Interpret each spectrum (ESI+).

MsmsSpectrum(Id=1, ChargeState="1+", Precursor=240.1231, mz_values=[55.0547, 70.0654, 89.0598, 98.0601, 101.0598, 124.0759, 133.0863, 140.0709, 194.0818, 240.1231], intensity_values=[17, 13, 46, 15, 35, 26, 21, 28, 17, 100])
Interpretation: Composition C12H18NO4+; not identified further. Confidence 0.98. Retention 0.9 min.
Peak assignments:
  240.1231 C12H18NO4+ (precursor)
  194.0818 C10H12NO3+ loss of C2H6O
  140.0709 C7H10NO2+
  133.0863 C6H13O3+
  124.0759 C7H10NO+
  101.0598 C5H9O2+
  98.0601 C5H8NO+
  89.0598 C4H9O2+
  70.0654 C4H8N+
  55.0547 C4H7+

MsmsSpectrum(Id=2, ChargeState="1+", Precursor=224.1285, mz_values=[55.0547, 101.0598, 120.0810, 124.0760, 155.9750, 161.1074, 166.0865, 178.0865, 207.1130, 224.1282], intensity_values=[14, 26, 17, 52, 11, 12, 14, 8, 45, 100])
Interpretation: Composition C12H18NO3+; not identified further. Confidence 0.99. Retention 1.0 min.
Peak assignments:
  224.1282 C12H18NO3+ (precursor)
  178.0865 C10H12NO2+ loss of C2H6O
  166.0865 C9H12NO2+ loss of C3H6O
  124.0760 C7H10NO+
  120.0810 C8H10N+
  101.0598 C5H9O2+
  55.0547 C4H7+

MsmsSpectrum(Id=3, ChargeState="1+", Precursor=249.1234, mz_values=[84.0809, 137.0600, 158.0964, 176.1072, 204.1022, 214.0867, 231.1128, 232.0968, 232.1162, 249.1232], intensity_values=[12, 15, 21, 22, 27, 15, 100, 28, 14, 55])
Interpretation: Composition C13H17N2O3+; not identified further. Confidence 0.97. Retention 1.2 min.
Peak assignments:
  249.1232 C13H17N2O3+ (precursor)
  232.0968 C13H14NO3+ loss of NH3
  231.1128 C13H15N2O2+ loss of H2O
  214.0867 C13H12NO2+ loss of H2O + NH3
  204.1022 C12H14NO2+ loss of CH3NO
  176.1072 C11H14NO+ loss of C2H3NO2
  158.0964 C11H12N+ loss of C2H5NO3
  137.0600 C8H9O2+
  84.0809 C5H10N+

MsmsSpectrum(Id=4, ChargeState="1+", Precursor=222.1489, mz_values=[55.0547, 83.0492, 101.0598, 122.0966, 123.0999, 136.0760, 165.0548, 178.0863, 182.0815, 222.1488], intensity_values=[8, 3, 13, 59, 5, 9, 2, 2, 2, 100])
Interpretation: Composition C13H20NO2+; not identified further. Confidence 0.98. Retention 1.2 min.
Peak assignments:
  222.1488 C13H20NO2+ (precursor)
  136.0760 C8H10NO+ loss of C5H10O
  122.0966 C8H12N+
  101.0598 C5H9O2+
  83.0492 C5H7O+
  55.0547 C4H7+

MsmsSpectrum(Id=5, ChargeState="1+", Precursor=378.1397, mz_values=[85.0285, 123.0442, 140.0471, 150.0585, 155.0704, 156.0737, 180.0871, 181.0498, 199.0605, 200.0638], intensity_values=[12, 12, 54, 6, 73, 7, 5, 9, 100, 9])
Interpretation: [M+NH4]+ of C15H20O10: Glucosyringic acid, COc1cc(C(=O)O)cc(OC)c1OC1OC(CO)C(O)C(O)C1O, or an isomer much like it. Likely class: Tannins. Confidence 0.93. Retention 0.9 min.
Possible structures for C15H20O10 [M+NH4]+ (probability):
  0.40 Glucosyringic acid, COc1cc(C(=O)O)cc(OC)c1OC1OC(CO)C(O)C(O)C1O
  0.12 Benzoic acid + 1O, 2MeO, O-Hex, COc1cc(C(=O)OC2OC(CO)C(O)C(O)C2O)cc(OC)c1O
  0.48 not listed
Peak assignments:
  199.0605 C9H11O5+
  181.0498 C9H9O4+
  180.0871 C6H14NO5+
  155.0704 C8H11O3+
  140.0471 C7H8O3+•
  123.0442 C7H7O2+
  85.0285 C4H5O2+

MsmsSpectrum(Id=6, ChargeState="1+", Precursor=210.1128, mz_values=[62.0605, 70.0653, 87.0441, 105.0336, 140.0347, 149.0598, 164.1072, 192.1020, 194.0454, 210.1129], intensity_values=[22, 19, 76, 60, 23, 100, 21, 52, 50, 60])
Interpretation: Ion C11H16NO3+, likely [M+H]+ of C11H15NO3; structure open. Confidence 0.73. Retention 1.2 min.
Possible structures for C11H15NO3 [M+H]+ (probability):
  0.17 N,N-bis(2-hydroxyethyl)benzamide, O=C(c1ccccc1)N(CCO)CCO
  0.83 not listed
Peak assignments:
  210.1129 C11H16NO3+ (precursor)
  192.1020 C11H14NO2+ loss of H2O
  164.1072 C10H14NO+ loss of CH2O2
  149.0598 C9H9O2+ loss of C2H7NO
  140.0347 C6H6NO3+ loss of C5H10
  105.0336 C7H5O+
  87.0441 C4H7O2+
  70.0653 C4H8N+
  62.0605 C2H8NO+

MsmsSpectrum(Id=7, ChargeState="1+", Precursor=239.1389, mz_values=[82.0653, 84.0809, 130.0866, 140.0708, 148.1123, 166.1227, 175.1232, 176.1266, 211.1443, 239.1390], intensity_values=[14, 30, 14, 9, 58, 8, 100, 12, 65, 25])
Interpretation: Ion formula probably C12H19N2O3+. Confidence 0.82. Retention 1.2 min.
Possible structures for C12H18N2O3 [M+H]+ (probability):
  0.19 2-amino-6-(2-formyl-5-methylpyrrol-1-yl)hexanoic acid, Cc1ccc(C=O)n1CCCCC(N)C(=O)O (in silico)
  0.81 not listed
Peak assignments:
  239.1390 C12H19N2O3+ (precursor)
  211.1443 C11H19N2O2+ loss of CO
  175.1232 C11H15N2+ loss of CH2O2 + H2O
  166.1227 C10H16NO+ loss of C2H3NO2
  148.1123 C10H14N+ loss of C2H5NO3
  140.0708 C7H10NO2+ loss of C5H9NO
  130.0866 C6H12NO2+
  84.0809 C5H10N+
  82.0653 C5H8N+

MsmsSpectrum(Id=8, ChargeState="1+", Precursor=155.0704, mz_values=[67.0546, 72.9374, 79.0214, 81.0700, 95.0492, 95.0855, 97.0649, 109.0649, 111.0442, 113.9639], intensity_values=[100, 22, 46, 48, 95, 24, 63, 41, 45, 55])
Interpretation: Composition C8H11O3+; not identified further. Confidence 1.00. Retention 1.4 min.
Peak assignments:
  111.0442 C6H7O2+ loss of C2H4O
  109.0649 C7H9O+ loss of CH2O2
  97.0649 C6H9O+ loss of C2H2O2
  95.0492 C6H7O+ loss of C2H4O2
  81.0700 C6H9+ loss of C2H2O3
  67.0546 C5H7+ loss of C3H4O3

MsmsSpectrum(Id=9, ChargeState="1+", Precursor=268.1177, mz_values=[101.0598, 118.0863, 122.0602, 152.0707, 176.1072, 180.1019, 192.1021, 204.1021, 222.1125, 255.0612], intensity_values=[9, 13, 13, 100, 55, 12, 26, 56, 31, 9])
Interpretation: Composition C13H18NO5+; not identified further. Confidence 0.99. Retention 1.2 min.
Peak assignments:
  222.1125 C12H16NO3+ loss of CH2O2
  204.1021 C12H14NO2+ loss of CH2O2 + H2O
  192.1021 C11H14NO2+ loss of C2H4O3
  180.1019 C10H14NO2+ loss of C3H4O3
  176.1072 C11H14NO+ loss of C2H4O4
  152.0707 C8H10NO2+
  122.0602 C7H8NO+
  118.0863 C5H12NO2+
  101.0598 C5H9O2+

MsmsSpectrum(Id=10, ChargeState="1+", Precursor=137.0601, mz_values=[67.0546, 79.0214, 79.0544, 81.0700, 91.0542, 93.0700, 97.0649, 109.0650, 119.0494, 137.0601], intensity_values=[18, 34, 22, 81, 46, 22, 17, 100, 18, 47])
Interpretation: Composition C8H9O2+; not identified further. Confidence 1.00. Retention 1.4 min.
Peak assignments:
  137.0601 C8H9O2+ (precursor)
  119.0494 C8H7O+ loss of H2O
  109.0650 C7H9O+ loss of CO
  93.0700 C7H9+ loss of CO2
  91.0542 C7H7+ loss of CH2O2
  81.0700 C6H9+ loss of C2O2
  79.0544 C6H7+ loss of C2H2O2
  67.0546 C5H7+ loss of C3H2O2

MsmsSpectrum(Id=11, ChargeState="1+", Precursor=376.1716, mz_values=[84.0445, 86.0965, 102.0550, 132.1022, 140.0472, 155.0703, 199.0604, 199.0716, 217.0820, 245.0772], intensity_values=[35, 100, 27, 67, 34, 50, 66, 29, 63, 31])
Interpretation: Ion C15H26N3O8+, likely [M+H]+ of C15H25N3O8; structure open. Confidence 0.98. Retention 1.0 min.
Peak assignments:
  245.0772 C9H13N2O6+
  217.0820 C8H13N2O5+
  199.0716 C8H11N2O4+
  199.0604 C9H11O5+
  155.0703 C8H11O3+
  140.0472 C7H8O3+•
  132.1022 C6H14NO2+
  102.0550 C4H8NO2+
  86.0965 C5H12N+
  84.0445 C4H6NO+

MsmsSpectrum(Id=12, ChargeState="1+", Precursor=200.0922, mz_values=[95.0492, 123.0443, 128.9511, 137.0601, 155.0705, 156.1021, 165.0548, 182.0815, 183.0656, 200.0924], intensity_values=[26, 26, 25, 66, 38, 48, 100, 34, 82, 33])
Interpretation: Composition C9H14NO4+; not identified further. Confidence 0.95. Retention 0.9 min.
Peak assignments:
  200.0924 C9H14NO4+ (precursor)
  183.0656 C9H11O4+ loss of NH3
  182.0815 C9H12NO3+ loss of H2O
  165.0548 C9H9O3+ loss of H2O + NH3
  156.1021 C8H14NO2+ loss of CO2
  155.0705 C8H11O3+ loss of CH3NO
  137.0601 C8H9O2+ loss of CH5NO2
  123.0443 C7H7O2+ loss of C2H7NO2
  95.0492 C6H7O+

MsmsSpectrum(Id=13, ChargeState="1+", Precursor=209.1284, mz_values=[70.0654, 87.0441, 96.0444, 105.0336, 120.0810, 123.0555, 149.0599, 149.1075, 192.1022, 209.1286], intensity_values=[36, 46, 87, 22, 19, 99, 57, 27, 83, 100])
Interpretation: Composition C11H17N2O2+; not identified further. Confidence 0.93. Retention 1.1 min.
Peak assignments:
  209.1286 C11H17N2O2+ (precursor)
  192.1022 C11H14NO2+ loss of NH3
  149.1075 C9H13N2+ loss of C2H4O2
  149.0599 C9H9O2+ loss of C2H8N2
  123.0555 C6H7N2O+ loss of C5H10O
  120.0810 C8H10N+ loss of C3H7NO2
  105.0336 C7H5O+
  96.0444 C5H6NO+
  87.0441 C4H7O2+
  70.0654 C4H8N+

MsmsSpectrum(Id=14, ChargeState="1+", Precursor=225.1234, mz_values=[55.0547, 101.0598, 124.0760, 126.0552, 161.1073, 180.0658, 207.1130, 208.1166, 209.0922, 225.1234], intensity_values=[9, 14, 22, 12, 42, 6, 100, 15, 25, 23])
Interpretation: Ion C11H17N2O3+, likely [M+H]+ of C11H16N2O3; structure open. Confidence 0.90. Retention 1.0 min.
Peak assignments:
  225.1234 C11H17N2O3+ (precursor)
  209.0922 C10H13N2O3+ loss of CH4
  207.1130 C11H15N2O2+ loss of H2O
  180.0658 C9H10NO3+ loss of C2H7N
  161.1073 C10H13N2+ loss of CH2O2 + H2O
  126.0552 C6H8NO2+ loss of C5H9NO
  124.0760 C7H10NO+
  101.0598 C5H9O2+
  55.0547 C4H7+

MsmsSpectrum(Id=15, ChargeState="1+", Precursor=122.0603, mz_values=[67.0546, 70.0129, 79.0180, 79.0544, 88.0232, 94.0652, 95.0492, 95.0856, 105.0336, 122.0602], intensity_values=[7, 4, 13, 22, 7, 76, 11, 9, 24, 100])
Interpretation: Composition C7H8NO+; not identified further. Confidence 1.00. Retention 1.3 min.
Possible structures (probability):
  0.15 Benzamide, NC(=O)c1ccccc1 as [M+H]+
  0.07 Gabaculine, NC1C=CC=C(C(=O)O)C1 as [M+H-H2O]+
  0.03 NC=C1C=CC=CC1=O as [M+H]+
  0.03 6-aminocyclohexa-1,3-diene-1-carboxylic acid, NC1CC=CC=C1C(=O)O as [M+H-H2O]+
  0.72 not listed
Peak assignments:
  122.0602 C7H8NO+ (precursor)
  105.0336 C7H5O+ loss of NH3
  95.0492 C6H7O+ loss of HCN
  94.0652 C6H8N+ loss of CO
  79.0544 C6H7+ loss of HNCO
  79.0180 C5H3O+ loss of C2H5N
  67.0546 C5H7+ loss of C2HNO

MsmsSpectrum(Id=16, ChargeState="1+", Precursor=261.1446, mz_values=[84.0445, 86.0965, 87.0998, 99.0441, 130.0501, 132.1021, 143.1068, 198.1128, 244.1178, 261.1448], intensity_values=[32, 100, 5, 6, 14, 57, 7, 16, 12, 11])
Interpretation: Tentative: gamma-Glutamylleucine (C11H20N2O5, [M+H]+), CC(C)CC(NC(=O)CCC(N)C(=O)O)C(=O)O, or a close isomer. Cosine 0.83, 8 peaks. Retention 1.0 min.
Peak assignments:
  261.1448 C11H21N2O5+ (precursor)
  244.1178 C11H18NO5+ loss of NH3
  198.1128 C10H16NO3+ loss of CH5NO2
  132.1021 C6H14NO2+
  130.0501 C5H8NO3+
  86.0965 C5H12N+
  84.0445 C4H6NO+

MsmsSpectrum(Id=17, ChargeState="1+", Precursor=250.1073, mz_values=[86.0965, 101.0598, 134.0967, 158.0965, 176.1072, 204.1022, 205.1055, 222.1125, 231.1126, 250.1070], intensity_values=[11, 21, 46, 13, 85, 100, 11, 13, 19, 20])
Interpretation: Composition C13H16NO4+; not identified further. Confidence 1.00. Retention 1.2 min.
Peak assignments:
  250.1070 C13H16NO4+ (precursor)
  222.1125 C12H16NO3+ loss of CO
  204.1022 C12H14NO2+ loss of CH2O2
  176.1072 C11H14NO+ loss of C2H2O3
  158.0965 C11H12N+ loss of C2H4O4
  134.0967 C9H12N+
  101.0598 C5H9O2+
  86.0965 C5H12N+

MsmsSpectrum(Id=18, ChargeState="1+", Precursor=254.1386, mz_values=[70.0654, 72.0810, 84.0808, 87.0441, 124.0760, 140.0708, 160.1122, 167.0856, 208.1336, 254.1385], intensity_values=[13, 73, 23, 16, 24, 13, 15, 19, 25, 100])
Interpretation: Ion C13H20NO4+, likely [M+H]+ of C13H19NO4; structure open. Confidence 0.91. Retention 1.4 min.
Peak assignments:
  254.1385 C13H20NO4+ (precursor)
  208.1336 C12H18NO2+ loss of CH2O2
  160.1122 C11H14N+ loss of C2H6O4
  140.0708 C7H10NO2+
  124.0760 C7H10NO+
  87.0441 C4H7O2+
  84.0808 C5H10N+
  72.0810 C4H10N+
  70.0654 C4H8N+

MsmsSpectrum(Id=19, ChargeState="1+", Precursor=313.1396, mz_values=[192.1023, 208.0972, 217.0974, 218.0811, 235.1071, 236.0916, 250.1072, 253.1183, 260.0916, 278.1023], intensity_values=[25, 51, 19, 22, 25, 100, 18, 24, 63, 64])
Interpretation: Ion C14H21N2O6+, likely [M+H]+ of C14H20N2O6; structure open. Confidence 0.83. Retention 1.4 min.
Peak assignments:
  278.1023 C14H16NO5+ loss of H2O + NH3
  260.0916 C14H14NO4+ loss of 2 H2O + NH3
  253.1183 C12H17N2O4+ loss of C2H4O2
  250.1072 C13H16NO4+ loss of CH5NO2
  236.0916 C12H14NO4+ loss of C2H7NO2
  235.1071 C12H15N2O3+ loss of C2H6O3
  218.0811 C12H12NO3+ loss of C2H9NO3
  217.0974 C12H13N2O2+ loss of C2H8O4
  208.0972 C11H14NO3+
  192.1023 C11H14NO2+

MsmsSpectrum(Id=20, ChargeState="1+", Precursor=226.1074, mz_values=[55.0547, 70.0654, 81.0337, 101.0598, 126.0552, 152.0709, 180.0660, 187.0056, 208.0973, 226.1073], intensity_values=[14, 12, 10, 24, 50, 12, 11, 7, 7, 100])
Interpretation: Ion C11H16NO4+, likely [M+H]+ of C11H15NO4; structure open. Confidence 0.87. Retention 0.9 min.
Possible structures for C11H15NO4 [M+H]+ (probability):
  0.04 5-(3-hydroxy-2-methyl-4-oxo-1-pyridinyl)pentanoic acid, Cc1c(O)c(=O)ccn1CCCCC(=O)O
  0.04 Cc1cc(O)cc(=O)n1CCCCC(=O)O (in silico)
  0.03 4-(3,4-dimethyl-2,5-dioxopyrrol-1-yl)pentanoic acid, CC1=C(C)C(=O)N(C(C)CCC(=O)O)C1=O
  0.89 not listed
Peak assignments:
  226.1073 C11H16NO4+ (precursor)
  208.0973 C11H14NO3+ loss of H2O
  180.0660 C9H10NO3+ loss of C2H6O
  152.0709 C8H10NO2+ loss of C3H6O2
  126.0552 C6H8NO2+
  101.0598 C5H9O2+
  81.0337 C5H5O+
  70.0654 C4H8N+
  55.0547 C4H7+

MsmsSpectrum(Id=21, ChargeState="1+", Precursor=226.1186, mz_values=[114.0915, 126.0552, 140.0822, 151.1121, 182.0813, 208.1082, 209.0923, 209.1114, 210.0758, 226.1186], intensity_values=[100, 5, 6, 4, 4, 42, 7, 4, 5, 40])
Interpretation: Ion C10H16N3O3+, likely [M+H]+ of C10H15N3O3; structure open. Confidence 0.83. Retention 1.1 min.
Peak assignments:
  226.1186 C10H16N3O3+ (precursor)
  209.0923 C10H13N2O3+ loss of NH3
  208.1082 C10H14N3O2+ loss of H2O
  182.0813 C9H12NO3+ loss of CH4N2
  140.0822 C6H10N3O+ loss of C4H6O2
  126.0552 C6H8NO2+
  114.0915 C6H12NO+

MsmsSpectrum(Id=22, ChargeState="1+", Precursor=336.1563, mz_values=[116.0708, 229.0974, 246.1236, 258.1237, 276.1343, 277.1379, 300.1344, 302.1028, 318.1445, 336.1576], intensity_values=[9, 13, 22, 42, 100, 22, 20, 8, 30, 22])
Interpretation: Composition C16H22N3O5+; not identified further. Confidence 0.93. Retention 1.2 min.
Peak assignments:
  336.1576 C16H22N3O5+ (precursor)
  318.1445 C16H20N3O4+ loss of H2O
  300.1344 C16H18N3O3+ loss of 2 H2O
  276.1343 C14H18N3O3+ loss of C2H4O2
  258.1237 C14H16N3O2+ loss of C2H6O3
  246.1236 C13H16N3O2+ loss of C3H6O3
  229.0974 C13H13N2O2+
  116.0708 C5H10NO2+

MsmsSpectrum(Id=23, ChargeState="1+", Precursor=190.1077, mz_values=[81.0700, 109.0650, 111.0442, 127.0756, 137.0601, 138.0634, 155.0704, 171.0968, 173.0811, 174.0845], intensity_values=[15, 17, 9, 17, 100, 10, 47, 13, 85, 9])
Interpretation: Ion C8H16NO4+, likely [M+NH4]+ of C8H12O4; structure open. Confidence 0.96. Retention 1.4 min.
Peak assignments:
  173.0811 C8H13O4+ loss of NH3
  155.0704 C8H11O3+ loss of H2O + NH3
  137.0601 C8H9O2+ loss of 2 H2O + NH3
  127.0756 C7H11O2+ loss of CH5NO2
  111.0442 C6H7O2+ loss of C2H9NO2
  109.0650 C7H9O+ loss of CH7NO3
  81.0700 C6H9+

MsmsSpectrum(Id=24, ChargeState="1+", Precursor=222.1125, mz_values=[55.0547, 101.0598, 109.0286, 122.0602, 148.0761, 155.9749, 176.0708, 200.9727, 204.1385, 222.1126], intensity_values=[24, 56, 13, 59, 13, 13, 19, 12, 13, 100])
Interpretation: Composition C12H16NO3+; not identified further. Confidence 0.99. Retention 0.9 min.
Peak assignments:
  222.1126 C12H16NO3+ (precursor)
  176.0708 C10H10NO2+ loss of C2H6O
  148.0761 C9H10NO+ loss of C3H6O2
  122.0602 C7H8NO+
  109.0286 C6H5O2+
  101.0598 C5H9O2+
  55.0547 C4H7+

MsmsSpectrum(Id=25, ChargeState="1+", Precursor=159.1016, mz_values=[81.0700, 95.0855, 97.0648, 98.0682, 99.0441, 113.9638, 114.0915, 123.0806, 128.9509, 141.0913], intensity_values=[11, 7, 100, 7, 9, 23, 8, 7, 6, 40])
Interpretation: Ion C8H15O3+, likely [M+H]+ of C8H14O3; structure open. Confidence 0.96. Retention 1.1 min.
Peak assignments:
  141.0913 C8H13O2+ loss of H2O
  123.0806 C8H11O+ loss of 2 H2O
  99.0441 C5H7O2+ loss of C3H8O
  97.0648 C6H9O+ loss of C2H6O2
  95.0855 C7H11+ loss of CH2O2 + H2O
  81.0700 C6H9+ loss of C2H6O3

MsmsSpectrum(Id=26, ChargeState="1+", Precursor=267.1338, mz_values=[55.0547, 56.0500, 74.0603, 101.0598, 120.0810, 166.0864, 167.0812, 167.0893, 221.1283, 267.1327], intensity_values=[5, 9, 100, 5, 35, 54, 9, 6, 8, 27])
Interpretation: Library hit: H-Thr-Phe-OH; C13H18N2O4; [M+H]+; CC(O)C(N)C(=O)NC(Cc1ccccc1)C(=O)O. Retention 1.0 min.
Peak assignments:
  267.1327 C13H19N2O4+ (precursor)
  221.1283 C12H17N2O2+ loss of CH2O2
  166.0864 C9H12NO2+ from *NC(Cc1ccccc1)C(=O)O
  120.0810 C8H10N+ phenylalanine immonium
  74.0603 C3H8NO+
  56.0500 C3H6N+

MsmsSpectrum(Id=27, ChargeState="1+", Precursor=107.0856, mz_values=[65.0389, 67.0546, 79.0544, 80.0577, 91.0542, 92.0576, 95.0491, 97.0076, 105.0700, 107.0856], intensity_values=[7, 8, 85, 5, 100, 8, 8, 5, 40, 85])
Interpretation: Composition C8H11+; not identified further. May be an in-source fragment. Confidence 1.00. Retention 0.9 min.
Peak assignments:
  107.0856 C8H11+ (precursor)
  91.0542 C7H7+ loss of CH4
  79.0544 C6H7+ loss of C2H4
  67.0546 C5H7+ loss of C3H4
  65.0389 C5H5+ loss of C3H6

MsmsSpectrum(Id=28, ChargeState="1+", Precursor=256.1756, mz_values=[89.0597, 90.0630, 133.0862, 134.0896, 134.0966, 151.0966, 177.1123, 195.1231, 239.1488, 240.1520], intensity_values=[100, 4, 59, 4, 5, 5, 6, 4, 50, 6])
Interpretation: pentaethylene glycol, OCCOCCOCCOCCOCCO; C10H22O6, [M+NH4]+. No standard was run. Confidence 0.90. Retention 0.9 min.
Possible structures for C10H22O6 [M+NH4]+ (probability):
  0.90 pentaethylene glycol, OCCOCCOCCOCCOCCO
  0.10 not listed
Peak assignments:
  239.1488 C10H23O6+ loss of NH3
  177.1123 C8H17O4+ from *CCOCCOCCOCCO
  151.0966 C6H15O4+ from *OCCOCCOCCO
  133.0862 C6H13O3+ from *CCOCCOCCO
  89.0597 C4H9O2+ from *CCOCCO

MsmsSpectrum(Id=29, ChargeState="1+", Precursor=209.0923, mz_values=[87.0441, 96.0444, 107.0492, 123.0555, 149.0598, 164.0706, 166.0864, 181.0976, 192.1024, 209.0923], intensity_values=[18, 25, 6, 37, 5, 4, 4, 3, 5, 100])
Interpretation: Composition C10H13N2O3+; not identified further. Confidence 0.99. Retention 1.0 min.
Peak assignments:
  209.0923 C10H13N2O3+ (precursor)
  181.0976 C9H13N2O2+ loss of CO
  166.0864 C9H12NO2+ loss of HNCO
  164.0706 C9H10NO2+ loss of CH3NO
  149.0598 C9H9O2+ loss of CH4N2O
  123.0555 C6H7N2O+ loss of C4H6O2
  107.0492 C7H7O+
  96.0444 C5H6NO+
  87.0441 C4H7O2+

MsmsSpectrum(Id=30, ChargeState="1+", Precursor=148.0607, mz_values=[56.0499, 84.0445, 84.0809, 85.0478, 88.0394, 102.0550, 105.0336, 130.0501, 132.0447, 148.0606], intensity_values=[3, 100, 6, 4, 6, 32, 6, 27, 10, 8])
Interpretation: C5H9NO4, seen as [M+H]+. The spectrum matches glutamic acid, NC(CCC(=O)O)C(=O)O (MSI level 2). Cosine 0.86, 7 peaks. Retention 0.9 min.
Peak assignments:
  148.0606 C5H10NO4+ (precursor)
  130.0501 C5H8NO3+ loss of H2O
  102.0550 C4H8NO2+ loss of CH2O2
  84.0445 C4H6NO+ loss of CH2O2 + H2O
  56.0499 C3H6N+ loss of C2H4O4

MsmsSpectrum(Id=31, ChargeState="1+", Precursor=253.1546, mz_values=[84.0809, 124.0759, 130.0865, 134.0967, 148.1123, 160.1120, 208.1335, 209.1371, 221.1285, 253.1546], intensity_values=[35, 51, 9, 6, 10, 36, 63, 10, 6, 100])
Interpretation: Ion formula probably C13H21N2O3+. Confidence 0.57. Retention 1.3 min.
Peak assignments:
  253.1546 C13H21N2O3+ (precursor)
  221.1285 C12H17N2O2+ loss of CH4O
  208.1335 C12H18NO2+ loss of CH3NO
  160.1120 C11H14N+ loss of C2H7NO3
  148.1123 C10H14N+
  134.0967 C9H12N+
  130.0865 C6H12NO2+
  124.0759 C7H10NO+
  84.0809 C5H10N+

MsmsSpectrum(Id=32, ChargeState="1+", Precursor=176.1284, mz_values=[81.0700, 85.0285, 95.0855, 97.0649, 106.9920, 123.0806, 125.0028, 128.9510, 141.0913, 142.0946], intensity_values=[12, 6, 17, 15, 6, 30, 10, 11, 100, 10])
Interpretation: Ion C8H18NO3+, likely [M+NH4]+ of C8H14O3; structure open. Confidence 0.94. Retention 1.4 min.
Possible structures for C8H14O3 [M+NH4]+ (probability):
  0.05 5-ethyl-5-[(1R)-1-hydroxyethyl]oxolan-2-one, CCC1(C(C)O)CCC(=O)O1
  0.05 4-ethyl-5-oxohexanoic acid, CCC(CCC(=O)O)C(C)=O
  0.04 6-(1-hydroxyethyl)-5-methyloxan-2-one, CC(O)C1OC(=O)CCC1C
  0.86 not listed
Peak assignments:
  141.0913 C8H13O2+ loss of H2O + NH3
  123.0806 C8H11O+ loss of 2 H2O + NH3
  97.0649 C6H9O+ loss of C2H9NO2
  95.0855 C7H11+ loss of CH7NO3
  85.0285 C4H5O2+ loss of C4H13NO
  81.0700 C6H9+ loss of C2H9NO3

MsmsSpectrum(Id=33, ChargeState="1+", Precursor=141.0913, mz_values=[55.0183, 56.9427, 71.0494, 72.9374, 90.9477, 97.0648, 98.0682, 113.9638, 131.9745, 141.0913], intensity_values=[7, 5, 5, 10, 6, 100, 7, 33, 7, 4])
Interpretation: Composition C8H13O2+; not identified further. Confidence 1.00. Retention 1.1 min.
Possible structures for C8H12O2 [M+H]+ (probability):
  0.23 ethenyl hex-2-enoate, C=COC(=O)C=CCCC
  0.07 6-ethenoxyhex-1-en-3-one, C=COCCCC(=O)C=C
  0.05 CCCC=CC(=O)CC=O (in silico)
  0.04 5-oxooct-6-enal, CC=CC(=O)CCCC=O
  0.04 ethenyl 4-methylpent-2-enoate, C=COC(=O)C=CC(C)C
  0.57 not listed
Peak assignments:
  141.0913 C8H13O2+ (precursor)
  97.0648 C6H9O+ loss of C2H4O
  71.0494 C4H7O+ loss of C4H6O
  55.0183 C3H3O+ loss of C5H10O

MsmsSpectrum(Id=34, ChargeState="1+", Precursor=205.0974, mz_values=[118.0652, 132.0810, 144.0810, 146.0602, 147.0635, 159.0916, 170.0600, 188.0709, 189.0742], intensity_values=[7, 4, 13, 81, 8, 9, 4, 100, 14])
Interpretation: C11H12N2O2, seen as [M+H]+. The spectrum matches Tryptophan, NC(Cc1c[nH]c2ccccc12)C(=O)O (MSI level 2). The isomer O=C(O)CNCc1c[nH]c2ccccc12 fits about as well. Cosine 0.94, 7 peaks. Retention 1.0 min.
Peak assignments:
  188.0709 C11H10NO2+ loss of NH3
  170.0600 C11H8NO+ loss of H2O + NH3
  159.0916 C10H11N2+ loss of CH2O2
  146.0602 C9H8NO+ loss of C2H5NO
  144.0810 C10H10N+ loss of CH3NO2
  132.0810 C9H10N+ loss of C2H3NO2
  118.0652 C8H8N+ loss of C3H5NO2

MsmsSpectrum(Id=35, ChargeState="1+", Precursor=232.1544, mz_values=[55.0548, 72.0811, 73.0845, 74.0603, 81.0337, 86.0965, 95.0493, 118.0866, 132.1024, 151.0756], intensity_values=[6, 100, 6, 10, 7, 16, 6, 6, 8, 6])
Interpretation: Composition C11H22NO4+; not identified further. Likely class: Carboxylic acids and derivatives. Confidence 1.00. Retention 1.3 min.
Peak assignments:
  151.0756 C9H11O2+ loss of C2H11NO2
  132.1024 C6H14NO2+
  118.0866 C5H12NO2+
  95.0493 C6H7O+
  86.0965 C5H12N+
  81.0337 C5H5O+
  74.0603 C3H8NO+
  72.0811 C4H10N+
  55.0548 C4H7+

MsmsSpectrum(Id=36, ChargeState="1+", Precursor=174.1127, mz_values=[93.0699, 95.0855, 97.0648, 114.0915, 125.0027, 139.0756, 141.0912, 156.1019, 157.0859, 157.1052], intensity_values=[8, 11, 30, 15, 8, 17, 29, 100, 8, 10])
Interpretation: Composition C8H16NO3+; not identified further. Confidence 0.94. Retention 1.2 min.
Peak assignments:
  157.0859 C8H13O3+ loss of NH3
  156.1019 C8H14NO2+ loss of H2O
  139.0756 C8H11O2+ loss of H2O + NH3
  114.0915 C6H12NO+ loss of C2H4O2
  97.0648 C6H9O+ loss of C2H7NO2
  95.0855 C7H11+ loss of CH5NO3
  93.0699 C7H9+ loss of CH7NO3

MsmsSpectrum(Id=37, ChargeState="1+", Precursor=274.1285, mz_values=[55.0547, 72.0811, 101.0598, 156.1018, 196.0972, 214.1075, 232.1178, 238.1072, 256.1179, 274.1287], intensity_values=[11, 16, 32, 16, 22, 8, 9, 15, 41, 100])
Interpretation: Composition C12H20NO6+; not identified further. Confidence 0.99. Retention 1.1 min.
Peak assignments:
  274.1287 C12H20NO6+ (precursor)
  256.1179 C12H18NO5+ loss of H2O
  238.1072 C12H16NO4+ loss of 2 H2O
  232.1178 C10H18NO5+ loss of C2H2O
  214.1075 C10H16NO4+ loss of C2H4O2
  196.0972 C10H14NO3+ loss of C2H6O3
  156.1018 C8H14NO2+
  101.0598 C5H9O2+
  72.0811 C4H10N+
  55.0547 C4H7+

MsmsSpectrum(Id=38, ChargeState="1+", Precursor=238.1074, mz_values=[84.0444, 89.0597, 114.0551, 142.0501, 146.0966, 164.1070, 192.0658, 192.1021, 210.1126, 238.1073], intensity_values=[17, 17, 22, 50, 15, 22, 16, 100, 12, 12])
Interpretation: Ion C12H16NO4+, likely [M+H]+ of C12H15NO4; structure open. Confidence 0.94. Retention 1.2 min.
Peak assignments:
  238.1073 C12H16NO4+ (precursor)
  210.1126 C11H16NO3+ loss of CO
  192.1021 C11H14NO2+ loss of CH2O2
  192.0658 C10H10NO3+ loss of C2H6O
  164.1070 C10H14NO+ loss of C2H2O3
  146.0966 C10H12N+ loss of C2H4O4
  142.0501 C6H8NO3+ loss of C6H8O
  114.0551 C5H8NO2+
  89.0597 C4H9O2+
  84.0444 C4H6NO+

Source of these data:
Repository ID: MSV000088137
